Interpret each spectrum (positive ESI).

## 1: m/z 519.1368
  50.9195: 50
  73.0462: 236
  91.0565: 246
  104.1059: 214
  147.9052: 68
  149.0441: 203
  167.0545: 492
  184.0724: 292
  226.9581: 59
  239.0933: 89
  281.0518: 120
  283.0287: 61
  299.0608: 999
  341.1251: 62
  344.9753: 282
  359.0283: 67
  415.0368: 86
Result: Unknown. Eluted at 12.6 min.

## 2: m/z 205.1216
  55.0539: 190 (C4H7+ loss of C9H10O2)
  79.0537: 150 (C6H7+ loss of C7H10O2)
  81.0694: 85 (C6H9+ loss of C7H8O2)
  91.0535: 473 (C7H7+ benzyl/tropylium)
  93.0692: 148 (C7H9+ loss of C6H8O2)
  95.0847: 66 (C7H11+ loss of C6H6O2)
  105.0690: 245 (C8H9+ loss of C5H8O2)
  107.0483: 928 (C7H7O+ loss of C6H10O)
  107.0847: 128 (C8H11+ loss of C5H6O2)
  117.0690: 999 (C9H9+ loss of C4H8O2)
  119.0847: 322 (C9H11+ loss of C4H6O2)
  121.0644: 72 (C8H9O+ loss of C5H8O)
  131.0846: 326 (C10H11+ loss of C3H6O2)
  132.0925: 106 (C10H12+•)
  135.0793: 156 (C9H11O+ loss of C4H6O)
  145.1004: 280 (C11H13+ loss of C2H4O2)
  149.0955: 88 (C10H13O+ from *c1ccc(CC(C)(C)O)cc1)
  159.0807: 77
  159.1159: 740 (C12H15+ loss of CH2O2)
  163.0743: 912 (C10H11O2+ loss of C3H6)
  177.0904: 126 (C11H13O2+ loss of C2H4)
  205.1215: 176 (precursor)
Result: 2-Hydroxyibuprofen, CC(C(=O)O)c1ccc(CC(C)(C)O)cc1; C13H18O3, [M+H-H2O]+. No standard was run. Estimated probability 0.91. Eluted at 12.6 min.
Possible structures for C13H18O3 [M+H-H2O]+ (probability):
- 2-Hydroxyibuprofen, CC(C(=O)O)c1ccc(CC(C)(C)O)cc1 (91%)
- not listed (9%)

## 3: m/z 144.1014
  55.0538: 111 (C4H7+ loss of C3H7NO2)
  56.0490: 666 (C3H6N+ loss of C4H8O2)
  60.0439: 114 (C2H6NO+ loss of C5H8O)
  68.0489: 124 (C4H6N+ loss of C3H8O2)
  69.0693: 897 (C5H9+ loss of C2H5NO2)
  70.0645: 437 (C4H8N+ loss of C3H6O2)
  84.0436: 176 (C4H6NO+ loss of C3H8O)
  86.0593: 138 (C4H8NO+ loss of C3H6O)
  86.0956: 217 (C5H12N+ loss of C2H2O2)
  88.0386: 999 (C3H6NO2+ loss of C4H8)
  98.0593: 373 (C5H8NO+ loss of C2H6O)
  98.0956: 789 (C6H12N+ loss of CH2O2)
  115.0534: 496
  116.0611: 356
  116.0699: 93 (C5H10NO2+ loss of C2H4)
  116.1060: 215 (C6H14NO+ loss of CO)
  117.0691: 78
  126.0545: 74
  128.0613: 109
  129.0682: 402
  129.9949: 170
  144.1012: 79 (precursor)
Result: Composition C7H14NO2+; not identified further. Estimated probability 0.99. Eluted at 12.6 min.

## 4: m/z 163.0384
  55.0539: 52
  67.0537: 48
  77.0380: 262 (C6H5+ loss of C3H2O3)
  79.0537: 270 (C6H7+ loss of C3O3)
  81.0693: 63
  91.0536: 202 (C7H7+ loss of C2O3)
  92.0251: 154 (C6H4O+•)
  93.0693: 123
  95.0485: 768
  95.0849: 64
  105.0329: 595 (C7H5O+ loss of C2H2O2)
  105.0441: 290
  105.0692: 47
  107.0485: 382 (C7H7O+ loss of C2O2)
  107.0849: 126
  115.0536: 55
  117.0693: 181
  121.1006: 79
  133.0278: 380 (C8H5O2+ loss of CH2O)
  135.0435: 478 (C8H7O2+ loss of CO)
  135.0798: 67
  163.0384: 999 (precursor)
Result: Composition C9H7O3+; not identified further. Estimated probability 1.00. Eluted at 12.5 min.

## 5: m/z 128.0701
  55.0538: 463 (C4H7+ loss of C2H3NO2)
  56.0491: 269 (C3H6N+ loss of C3H4O2)
  57.0694: 63 (C4H9+ loss of C2HNO2)
  67.0537: 59 (C5H7+ loss of CH3NO2)
  70.0646: 39
  72.0802: 156 (C4H10N+ loss of C2O2)
  82.0644: 49 (C5H8N+ loss of CH2O2)
  84.0437: 132 (C4H6NO+ loss of C2H4O)
  84.0801: 999 (C5H10N+ loss of CO2)
  102.0906: 93
  103.0534: 61
  115.0534: 141
  116.9710: 27
Result: Composition C6H10NO2+; not identified further. Estimated probability 0.99. Eluted at 12.6 min.

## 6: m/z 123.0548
  53.0382: 89 (C4H5+ loss of C2H2N2O)
  55.0538: 60 (C4H7+ loss of C2N2O)
  58.9322: 39
  59.9298: 94
  60.9376: 125
  67.0537: 143 (C5H7+ loss of CN2O)
  77.9402: 44
  78.0332: 57 (C5H4N+ loss of CH3NO)
  78.9479: 54
  79.0204: 43
  79.0536: 70
  80.0488: 866 (C5H6N+ loss of HNCO)
  81.0692: 186
  95.0151: 79
  95.0484: 53
  95.0848: 67
  96.0436: 227 (C5H6NO+ loss of HCN)
  106.0278: 30
  106.9427: 90
  108.9584: 43
  109.0308: 84
  123.0544: 999 (precursor)
Result: Nicotinamide, NC(=O)c1cccnc1; C6H6N2O, [M+H]+. No standard was run. Class: Pyridines and derivatives. Estimated probability 0.95. Eluted at 12.6 min.
Possible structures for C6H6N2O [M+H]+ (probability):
- Nicotinamide, NC(=O)c1cccnc1 (95%)
- not listed (5%)

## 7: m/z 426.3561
  57.0693: 21
  60.0802: 118 (C3H10N+)
  85.0275: 999 (C4H5O2+)
  144.1007: 28
  369.2984: 49 (C22H41O4+ loss of C3H7N)
Result: Composition C25H48NO4+; not identified further. Estimated probability 1.00. Eluted at 12.5 min.

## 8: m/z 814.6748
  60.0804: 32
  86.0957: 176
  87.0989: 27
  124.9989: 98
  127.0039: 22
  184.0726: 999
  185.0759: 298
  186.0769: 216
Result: Unassigned. Eluted at 12.6 min.

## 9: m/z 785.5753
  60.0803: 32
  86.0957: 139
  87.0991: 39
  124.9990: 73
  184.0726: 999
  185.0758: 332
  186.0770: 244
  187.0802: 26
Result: Unassigned. Eluted at 12.5 min.

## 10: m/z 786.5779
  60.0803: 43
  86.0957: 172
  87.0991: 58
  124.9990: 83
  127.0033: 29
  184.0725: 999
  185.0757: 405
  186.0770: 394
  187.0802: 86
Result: No confident match or formula. Eluted at 12.5 min.

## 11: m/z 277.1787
  55.0539: 54 (C4H7+)
  57.0694: 423 (C4H9+)
  67.0537: 51 (C5H7+)
  69.0691: 49 (C5H9+)
  79.0537: 44 (C6H7+ loss of C11H18O3)
  81.0692: 68 (C6H9+ loss of C11H16O3)
  91.0537: 31
  93.0690: 93 (C7H9+ loss of C10H16O3)
  95.0846: 62 (C7H11+ loss of C10H14O3)
  105.0692: 45 (C8H9+ loss of C9H16O3)
  107.0846: 69 (C8H11+ loss of C9H14O3)
  119.0844: 31
  121.1002: 42 (C9H13+ loss of C8H12O3)
  133.1005: 34
  136.0454: 28
  147.1162: 27
  165.0538: 43 (C9H9O3+ loss of C8H16)
  179.1057: 253 (C11H15O2+ loss of C6H10O)
  219.1367: 50 (C14H19O2+ loss of C3H6O)
  235.1683: 999 (C15H23O2+ loss of C2H2O)
  235.1954: 36
  277.1788: 439 (precursor)
Result: Composition C17H25O3+; not identified further. Estimated probability 1.00. Eluted at 12.6 min.

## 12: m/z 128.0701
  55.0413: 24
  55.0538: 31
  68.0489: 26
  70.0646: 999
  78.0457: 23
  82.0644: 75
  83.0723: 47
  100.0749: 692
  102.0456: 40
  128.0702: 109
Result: Unknown. Eluted at 12.5 min.

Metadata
Sample origin: Homo sapiens
Mass spectrometer: Orbitrap Fusion Lumos
Material: plasma (NIST RM 8231 suite)
Group: suite 2 material B
Extract: cold ethanol protein precipitation
Method: C18 HSS T3, positive mode
Project: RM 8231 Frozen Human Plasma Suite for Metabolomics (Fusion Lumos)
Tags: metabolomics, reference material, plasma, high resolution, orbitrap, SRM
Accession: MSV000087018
